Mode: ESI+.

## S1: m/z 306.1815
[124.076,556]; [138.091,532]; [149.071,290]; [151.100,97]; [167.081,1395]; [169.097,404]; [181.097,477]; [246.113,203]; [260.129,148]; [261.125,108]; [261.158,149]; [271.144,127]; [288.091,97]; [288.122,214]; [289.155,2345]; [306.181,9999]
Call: The ion is C16H24N3O3+. Observed at 9.6 min.
Assigned peaks: 124.076 C7H10NO+; 138.091 C8H12NO+; 149.071 C8H9N2O+; 167.081 C8H11N2O2+; 169.097 C8H13N2O2+; 181.097 C9H13N2O2+; 246.113 C14H16NO3+ loss of C2H8N2; 271.144 C16H19N2O2+ loss of H2O + NH3; 289.155 C16H21N2O3+ loss of NH3; 306.181 precursor

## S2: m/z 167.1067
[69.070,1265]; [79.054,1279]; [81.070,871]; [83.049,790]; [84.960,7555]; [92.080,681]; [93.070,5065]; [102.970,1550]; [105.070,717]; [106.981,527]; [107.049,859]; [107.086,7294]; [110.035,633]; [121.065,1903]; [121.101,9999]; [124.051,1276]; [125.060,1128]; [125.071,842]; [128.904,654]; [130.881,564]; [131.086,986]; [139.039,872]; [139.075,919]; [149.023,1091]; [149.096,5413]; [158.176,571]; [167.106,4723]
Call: The ion is C10H15O2+. Observed at 9.6 min.
Assigned peaks: 69.070 C5H9+ loss of C5H6O2; 79.054 C6H7+ loss of C4H8O2; 81.070 C6H9+ loss of C4H6O2; 83.049 C5H7O+ loss of C5H8O; 93.070 C7H9+ loss of C3H6O2; 105.070 C8H9+ loss of C2H6O2; 107.049 C7H7O+ loss of C3H8O; 107.086 C8H11+ loss of C2H4O2; 121.065 C8H9O+ loss of C2H6O; 121.101 C9H13+ loss of CH2O2; 125.060 C7H9O2+ loss of C3H6; 131.086 C10H11+ loss of 2 H2O; 139.075 C8H11O2+ loss of C2H4; 149.096 C10H13O+ loss of H2O; 167.106 precursor

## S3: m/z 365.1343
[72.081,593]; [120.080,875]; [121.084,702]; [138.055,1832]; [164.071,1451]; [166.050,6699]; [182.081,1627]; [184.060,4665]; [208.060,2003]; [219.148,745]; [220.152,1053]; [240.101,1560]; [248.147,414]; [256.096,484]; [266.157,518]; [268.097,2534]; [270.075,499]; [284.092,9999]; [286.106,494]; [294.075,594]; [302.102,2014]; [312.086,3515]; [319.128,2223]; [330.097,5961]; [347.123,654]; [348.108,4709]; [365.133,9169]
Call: Ion formula probably C17H21N2O7+. Observed at 9.6 min.
Assigned peaks: 72.081 C4H10N+; 120.080 C8H10N+; 138.055 C7H8NO2+; 164.071 C9H10NO2+; 166.050 C8H8NO3+; 182.081 C9H12NO3+; 184.060 C8H10NO4+; 208.060 C10H10NO4+; 219.148 C13H19N2O+; 240.101 C15H14NO2+; 268.097 C16H14NO3+ loss of CH7NO4; 284.092 C16H14NO4+ loss of CH7NO3; 294.075 C17H12NO4+ loss of H9NO3; 302.102 C16H16NO5+ loss of CH5NO2; 312.086 C17H14NO5+ loss of 2 H2O + NH3; 319.128 C16H19N2O5+ loss of CH2O2; 330.097 C17H16NO6+ loss of H2O + NH3; 347.123 C17H19N2O6+ loss of H2O; 348.108 C17H18NO7+ loss of NH3; 365.133 precursor

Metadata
Organism: Homo sapiens
Sample: extract: lyophilized; treatment: omnivore diet; method: LC-MS/MS positive, data-dependent MS2 setting IE1; material: stool
Project: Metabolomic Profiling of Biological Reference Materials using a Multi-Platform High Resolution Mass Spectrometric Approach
